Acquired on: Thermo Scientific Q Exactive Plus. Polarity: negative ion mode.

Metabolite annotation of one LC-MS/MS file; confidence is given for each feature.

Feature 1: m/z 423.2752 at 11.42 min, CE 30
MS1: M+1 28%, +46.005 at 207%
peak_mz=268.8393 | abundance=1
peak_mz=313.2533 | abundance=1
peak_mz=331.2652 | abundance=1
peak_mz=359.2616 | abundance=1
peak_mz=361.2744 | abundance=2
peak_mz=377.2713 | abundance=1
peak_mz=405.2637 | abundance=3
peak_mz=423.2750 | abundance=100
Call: Ion formula C24H39O6-; adduct and structure open. Class: Steroids and steroid derivatives.
Peaks: 313.2533 C22H33O-; 361.2744 C23H37O3- (CH2O3 lost); 405.2637 C24H37O5- (H2O lost); 423.2750 C24H39O6- (precursor)

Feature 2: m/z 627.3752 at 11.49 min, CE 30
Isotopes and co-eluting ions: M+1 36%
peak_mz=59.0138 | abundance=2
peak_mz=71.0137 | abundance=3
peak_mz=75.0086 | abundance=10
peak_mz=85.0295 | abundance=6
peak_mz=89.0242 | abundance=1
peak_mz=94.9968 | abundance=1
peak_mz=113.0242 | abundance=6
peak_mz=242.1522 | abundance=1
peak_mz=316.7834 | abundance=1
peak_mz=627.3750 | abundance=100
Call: C33H55O11-; most likely C33H56O11 as [M-H]-. No structure assigned. Class: Steroids and steroid derivatives.
Peaks: 59.0138 C2H3O2-; 71.0137 C3H3O2-; 75.0086 C2H3O3-; 85.0295 C4H5O2-; 89.0242 C3H5O3-; 113.0242 C5H5O3-; 627.3750 C33H55O11- (precursor)

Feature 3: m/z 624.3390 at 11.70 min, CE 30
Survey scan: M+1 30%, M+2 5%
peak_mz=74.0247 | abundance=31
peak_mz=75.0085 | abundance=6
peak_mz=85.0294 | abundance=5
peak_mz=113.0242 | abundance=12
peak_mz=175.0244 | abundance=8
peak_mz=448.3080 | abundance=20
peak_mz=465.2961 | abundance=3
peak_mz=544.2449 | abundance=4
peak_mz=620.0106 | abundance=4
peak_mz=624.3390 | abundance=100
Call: Ion formula C32H50NO11-; adduct and structure open. Class: Steroids and steroid derivatives.
Peaks: 74.0247 C2H4NO2-; 75.0085 C2H3O3-; 85.0294 C4H5O2-; 113.0242 C5H5O3-; 175.0244 C6H7O6-; 448.3080 C26H42NO5-; 624.3390 C32H50NO11- (precursor)

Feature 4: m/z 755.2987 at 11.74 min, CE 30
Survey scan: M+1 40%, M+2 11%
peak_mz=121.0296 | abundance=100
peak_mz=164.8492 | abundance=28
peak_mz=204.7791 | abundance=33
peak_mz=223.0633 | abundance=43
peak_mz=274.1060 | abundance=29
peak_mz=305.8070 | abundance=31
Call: Unassigned.

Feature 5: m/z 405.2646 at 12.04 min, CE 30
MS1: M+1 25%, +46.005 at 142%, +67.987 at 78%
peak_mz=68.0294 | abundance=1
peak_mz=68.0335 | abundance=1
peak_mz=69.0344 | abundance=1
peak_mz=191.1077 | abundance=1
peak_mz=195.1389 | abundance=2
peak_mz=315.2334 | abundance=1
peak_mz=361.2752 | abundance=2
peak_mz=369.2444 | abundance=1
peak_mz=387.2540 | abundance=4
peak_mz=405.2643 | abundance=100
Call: Ion formula C24H37O5-; adduct and structure open. Class: Steroids and steroid derivatives.
Peaks: 69.0344 C4H5O-; 191.1077 C12H15O2-; 195.1389 C12H19O2-; 315.2334 C21H31O2- (C3H6O3 lost); 361.2752 C23H37O3- (CO2 lost); 369.2444 C24H33O3- (2 H2O lost); 387.2540 C24H35O4- (H2O lost); 405.2643 C24H37O5- (precursor)

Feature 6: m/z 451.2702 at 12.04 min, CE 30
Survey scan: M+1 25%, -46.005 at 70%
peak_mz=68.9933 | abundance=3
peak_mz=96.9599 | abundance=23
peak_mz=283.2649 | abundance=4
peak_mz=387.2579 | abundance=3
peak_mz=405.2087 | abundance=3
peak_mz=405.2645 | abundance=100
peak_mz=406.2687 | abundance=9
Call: Ion formula C25H39O7-; adduct and structure open. Class: Steroids and steroid derivatives.
Peaks: 283.2649 C18H35O2-; 405.2645 C24H37O5- (CH2O2 lost)

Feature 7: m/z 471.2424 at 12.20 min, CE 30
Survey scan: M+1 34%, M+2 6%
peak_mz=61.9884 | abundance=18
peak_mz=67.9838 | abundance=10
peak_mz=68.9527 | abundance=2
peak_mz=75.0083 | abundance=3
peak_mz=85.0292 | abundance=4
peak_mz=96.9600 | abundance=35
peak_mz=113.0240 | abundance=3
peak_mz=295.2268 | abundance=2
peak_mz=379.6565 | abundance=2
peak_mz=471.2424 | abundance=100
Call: Ion formula C24H39O7S-; adduct and structure open. Class: Steroids and steroid derivatives.
Peaks: 75.0083 C2H3O3-; 85.0292 C4H5O2-; 96.9600 HO4S-; 113.0240 C5H5O3-; 295.2268 C18H31O3-; 471.2424 C24H39O7S- (precursor)

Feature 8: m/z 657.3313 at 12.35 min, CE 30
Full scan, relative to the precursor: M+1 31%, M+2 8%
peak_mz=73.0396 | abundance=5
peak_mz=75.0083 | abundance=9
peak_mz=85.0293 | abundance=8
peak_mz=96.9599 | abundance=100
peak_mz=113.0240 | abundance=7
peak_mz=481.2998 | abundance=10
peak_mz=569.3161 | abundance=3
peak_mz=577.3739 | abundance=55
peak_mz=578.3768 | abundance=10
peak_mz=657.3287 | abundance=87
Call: C33H53O11S-; most likely C33H54O11S as [M-H]-. No structure assigned. Class: Steroids and steroid derivatives.
Candidates for C33H54O11S [M-H]-, with the chance of each: CC(C)CCCC(C)C1CCC2C3CC(OS(=O)(=O)O)C4CC(OC5OC(C(=O)O)C(O)C(O)C5O)CCC4(C)C3=CCC12C (in silico) 0.13; CC(C)C(CCC(C)C1CCC2C3CC=C4CC(OS(=O)(=O)O)CCC4(C)C3CCC12C)OC1OC(C(=O)O)C(O)C(O)C1O 0.11; other 0.76
Peaks: 75.0083 C2H3O3-; 85.0293 C4H5O2-; 96.9599 HO4S-; 113.0240 C5H5O3-; 481.2998 C27H45O5S-; 577.3739 C33H53O8- (SO3 lost); 657.3287 C33H53O11S- (precursor)
